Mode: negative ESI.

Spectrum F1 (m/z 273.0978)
major (above 20% of base peak): 273.0988 [C12H17O7- (precursor)], 213.0769 [C10H13O5- loss of C2H4O2], 111.0213, 101.0246 [C4H5O3- loss of C8H12O4], 87.0089 [C3H3O3- loss of C9H14O4], 59.0139 [C2H3O2-]
What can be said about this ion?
Composition C12H17O7-; not identified further. Confidence 0.98. It comes off at 14.1 min. Collision energy 30.

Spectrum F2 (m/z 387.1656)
major (above 20% of base peak): 143.0703, 59.0138 [C2H3O2-] | moderate (5-20%): 226.2161, 160.0732, 141.0169, 113.0613 [C6H9O2-], 87.0086 [C3H3O3-], 57.0343 [C3H5O-]
Annotation?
Composition C18H27O9-; not identified further. Confidence 0.98. It comes off at 14.2 min. Collision energy 30.

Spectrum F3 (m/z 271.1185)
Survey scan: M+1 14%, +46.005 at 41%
major (above 20% of base peak): 271.1195 [C13H19O6- (precursor)], 225.1844, 213.8711, 183.1029 [C10H15O3- loss of C3H4O3], 87.0447 [C4H7O2- loss of C9H12O4], 87.0091 [C3H3O3- loss of C10H16O3], 59.0138 [C2H3O2-]
Identity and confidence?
Ion formula probably C13H19O6-. Confidence 0.66. It comes off at 14.1 min. Collision energy 30.

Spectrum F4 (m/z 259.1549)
major (above 20% of base peak): 259.1557 [C13H23O5- (precursor)], 99.0453 [C5H7O2- loss of C8H16O3], 87.0086 [C3H3O3- loss of C10H20O2], 59.0139 [C2H3O2-] | moderate (5-20%): 57.0344 [C3H5O-]
Which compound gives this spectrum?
Composition C13H23O5-; not identified further. Confidence 1.00. It comes off at 14.1 min. Collision energy 30.

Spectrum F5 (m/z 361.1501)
major (above 20% of base peak): 301.1661, 59.0138 [C2H3O2-] | moderate (5-20%): 113.0611 [C6H9O2-]
Which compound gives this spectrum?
Composition C16H25O9-; not identified further. This ion alone may not settle the call. Confidence 0.93. It comes off at 14.1 min. Collision energy 30.

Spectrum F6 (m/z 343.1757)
major (above 20% of base peak): 87.0092 [C3H3O3-], 59.0139 [C2H3O2-], 57.0347 [C3H5O-], 56.8912
Annotation?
Composition C17H27O7-; not identified further. Confidence 0.96. It comes off at 14.1 min. Collision energy 30.

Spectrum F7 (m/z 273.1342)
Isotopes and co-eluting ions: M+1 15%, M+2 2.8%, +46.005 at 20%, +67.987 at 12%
major (above 20% of base peak): 273.1351 [C13H21O6- (precursor)], 213.0769 [C10H13O5- loss of C3H8O], 87.0086 [C3H3O3- loss of C10H18O3], 59.0137 [C2H3O2-] | moderate (5-20%): 113.0611 [C6H9O2- loss of C7H12O4], 73.0291 [C3H5O2-], 57.0346 [C3H5O-]
What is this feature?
Composition C13H21O6-; not identified further. Confidence 1.00. It comes off at 14.1 min. Collision energy 30.

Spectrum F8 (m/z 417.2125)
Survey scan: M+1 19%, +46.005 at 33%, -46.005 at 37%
major (above 20% of base peak): 59.0138 [C2H3O2-] | moderate (5-20%): 164.1060, 99.9608, 87.0087 [C3H3O3-], 73.0296 [C3H5O2-]
What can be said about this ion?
Composition C20H33O9-; not identified further. Confidence 0.96. It comes off at 14.1 min. Collision energy 30.

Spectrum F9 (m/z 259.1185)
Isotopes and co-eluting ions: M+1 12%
major (above 20% of base peak): 259.1191 [C12H19O6- (precursor)], 87.0087 [C3H3O3- loss of C9H16O3], 59.0137 [C2H3O2-] | moderate (5-20%): 99.0453 [C5H7O2- loss of C7H12O4], 97.0664 [C6H9O- loss of C6H10O5], 82.8712, 73.0295 [C3H5O2- loss of C9H14O4], 57.0347 [C3H5O-]
What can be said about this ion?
Composition C12H19O6-; not identified further. Confidence 1.00. It comes off at 14.1 min. Collision energy 30.

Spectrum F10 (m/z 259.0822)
major (above 20% of base peak): 259.0849 [C11H15O7- (precursor)], 99.0456 [C5H7O2- loss of C6H8O5], 87.0086 [C3H3O3- loss of C8H12O4], 59.0140 [C2H3O2-] | moderate (5-20%): 229.8459, 143.0707 [C7H11O3- loss of C4H4O4], 93.9038, 63.9635
Best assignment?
Composition C11H15O7-; not identified further. Confidence 0.99. It comes off at 14.1 min. Collision energy 30.

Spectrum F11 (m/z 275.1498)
major (above 20% of base peak): 275.1516 [C13H23O6- (precursor)], 183.0884, 143.0717 [C7H11O3- loss of C6H12O3], 99.0448 [C5H7O2- loss of C8H16O4], 73.0296 [C3H5O2-], 59.0139 [C2H3O2-]
Annotation?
Composition C13H23O6-; not identified further. Confidence 0.98. It comes off at 14.1 min. Collision energy 30.

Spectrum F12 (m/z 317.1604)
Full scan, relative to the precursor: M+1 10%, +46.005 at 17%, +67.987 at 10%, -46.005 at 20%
major (above 20% of base peak): 317.1593 [C15H25O7- (precursor)], 99.0452 [C5H7O2-], 87.0088 [C3H3O3-], 59.0138 [C2H3O2-], 57.0345 [C3H5O-] | moderate (5-20%): 143.0711 [C7H11O3- loss of C8H14O4], 78.0505
Identity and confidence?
Composition C15H25O7-; not identified further. Confidence 0.92. It comes off at 14.1 min. Collision energy 30.

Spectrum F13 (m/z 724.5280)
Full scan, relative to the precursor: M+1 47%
major (above 20% of base peak): 277.2172 [C18H29O2-] | moderate (5-20%): 724.5240 [C41H75NO7P- (precursor)], 464.3147 [C23H47NO6P-], 278.2207 | minor (below 5%): 446.3050 [C23H45NO5P-]
Annotation?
Lipid PE O-36:4 (C41H76NO7P, [M-H]-); chains and positions are not fixed. Confidence 0.90. It comes off at 14.1 min. Collision energy 30.

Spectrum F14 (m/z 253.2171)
major (above 20% of base peak): 253.2166 [C16H29O2- (precursor)], 209.1545 [C13H21O2- loss of C3H8] | moderate (5-20%): 171.1036
Identity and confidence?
Composition C16H29O2-; not identified further. Likely class: Fatty Acyls. May be an in-source fragment. Confidence 1.00. It comes off at 14.1 min. Collision energy 30.

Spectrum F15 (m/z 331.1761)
major (above 20% of base peak): 59.0138 [C2H3O2-] | moderate (5-20%): 331.1770 [C16H27O7- (precursor)], 271.1201, 87.0090 [C3H3O3-]
Which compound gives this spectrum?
Composition C16H27O7-; not identified further. Confidence 0.98. It comes off at 14.1 min. Collision energy 30.

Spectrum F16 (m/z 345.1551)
major (above 20% of base peak): 345.1558 [C16H25O8- (precursor)], 143.0699, 113.0608 [C6H9O2-], 59.0139 [C2H3O2-] | moderate (5-20%): 209.1826, 87.0090 [C3H3O3-], 79.9103
Annotation?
Composition C16H25O8-; not identified further. Confidence 0.97. It comes off at 14.1 min. Collision energy 30.

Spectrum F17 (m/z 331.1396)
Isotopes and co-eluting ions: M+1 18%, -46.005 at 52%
major (above 20% of base peak): 59.0138 [C2H3O2-] | moderate (5-20%): 324.2020, 271.1194 [C13H19O6- loss of C2H4O2], 87.0086 [C3H3O3-]
What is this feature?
Composition C15H23O8-; not identified further. Confidence 0.99. It comes off at 14.1 min. Collision energy 30.

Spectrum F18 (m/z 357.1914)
major (above 20% of base peak): 357.1882 [C18H29O7- (precursor)], 143.0721 [C7H11O3-], 135.0825 [C9H11O-], 87.0092 [C3H3O3-], 59.0139 [C2H3O2-], 56.0830, 54.9293
What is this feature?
Composition C18H29O7-; not identified further. Confidence 0.99. It comes off at 14.1 min. Collision energy 30.

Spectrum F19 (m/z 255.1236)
major (above 20% of base peak): 255.1239 [C13H19O5- (precursor)], 173.0458 [C7H9O5- loss of C6H10], 89.0189, 87.0080 [C3H3O3- loss of C10H16O2], 75.0090 [C2H3O3- loss of C11H16O2]
Best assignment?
Composition C13H19O5-; not identified further. Confidence 0.92. It comes off at 14.1 min. Collision energy 30.

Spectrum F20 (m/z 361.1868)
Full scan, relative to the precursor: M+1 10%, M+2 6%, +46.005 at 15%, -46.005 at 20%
major (above 20% of base peak): 301.1660 [C15H25O6- loss of C2H4O2], 59.0138 [C2H3O2-] | moderate (5-20%): 113.0607 [C6H9O2-]
Which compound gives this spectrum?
Composition C17H29O8-; not identified further. Confidence 0.94. It comes off at 14.1 min. Collision energy 30.

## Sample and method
Source: Caenorhabditis elegans
MS platform: Thermo Orbitrap ID-X Tribrid
Study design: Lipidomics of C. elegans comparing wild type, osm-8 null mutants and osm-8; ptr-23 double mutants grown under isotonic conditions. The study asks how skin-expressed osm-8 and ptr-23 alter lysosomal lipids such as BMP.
Sample metadata: method: negative mode lipidomics, C18; genotype: osm-8(dr170) mutant; material: whole worms (day 1 adults); time: day 1 adult; medium: NGM plates with OP50, 51 mM NaCl
Data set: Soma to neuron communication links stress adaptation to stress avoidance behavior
